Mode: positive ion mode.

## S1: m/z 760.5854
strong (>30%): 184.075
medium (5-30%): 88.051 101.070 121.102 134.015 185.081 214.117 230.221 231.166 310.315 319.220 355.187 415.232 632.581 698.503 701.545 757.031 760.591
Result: Lipid: PC 34:1 (C42H82NO8P, [M+H]+). Observed at 747 s.
Annotated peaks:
  760.591 = precursor
  701.545 = C40H78O7P+
  355.187 = C15H32O7P+
  121.102 = C9H13+

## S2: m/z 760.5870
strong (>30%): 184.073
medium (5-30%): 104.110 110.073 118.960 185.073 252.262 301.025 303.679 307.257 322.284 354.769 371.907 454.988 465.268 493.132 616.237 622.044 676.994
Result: phosphatidylcholine; PC 34:1; C42H82NO8P; [M+H]+. Only the total of carbons and double bonds is known. Observed at 396 s.
Annotated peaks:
  184.073 = C5H15NO4P+

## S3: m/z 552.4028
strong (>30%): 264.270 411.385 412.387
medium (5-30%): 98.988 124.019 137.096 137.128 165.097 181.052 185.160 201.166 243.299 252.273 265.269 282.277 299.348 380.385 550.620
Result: Tentative composition C28H59NO7P+. Class: Glycerophospholipids. Observed at 561 s.
Annotated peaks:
  411.385 = C26H51O3+
  264.270 = C18H34N+
  137.096 = C9H13O+

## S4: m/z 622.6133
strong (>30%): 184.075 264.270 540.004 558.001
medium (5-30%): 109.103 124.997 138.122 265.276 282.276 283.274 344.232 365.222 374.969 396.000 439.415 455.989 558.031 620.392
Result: Level 3: Cer 18:1;O2/22:0 | C40H79NO3 | [M+H]+. Double-bond positions are not determined. Observed at 536 s.
Annotated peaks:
  439.415 = C28H55O3+
  264.270 = C18H34N+

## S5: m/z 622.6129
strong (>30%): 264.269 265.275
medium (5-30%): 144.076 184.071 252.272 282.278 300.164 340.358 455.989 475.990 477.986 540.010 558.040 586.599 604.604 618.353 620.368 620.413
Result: Cer 18:1;O2/22:0, C40H79NO3, [M+H]+; ceramide by its class-specific fragments. Double-bond positions are not determined. Observed at 573 s.
Annotated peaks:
  604.604 = C40H78NO2+
  340.358 = C22H46NO+
  282.278 = C18H36NO+
  264.269 = C18H34N+

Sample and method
Source given for the study: Homo sapiens
Instrument: maXis
Preparation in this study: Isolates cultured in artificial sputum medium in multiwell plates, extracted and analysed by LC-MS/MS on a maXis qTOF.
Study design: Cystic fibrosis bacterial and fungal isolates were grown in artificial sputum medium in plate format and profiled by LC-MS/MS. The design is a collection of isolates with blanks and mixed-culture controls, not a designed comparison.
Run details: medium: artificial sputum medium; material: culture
Dataset: CF Strains ASM Media
MassIVE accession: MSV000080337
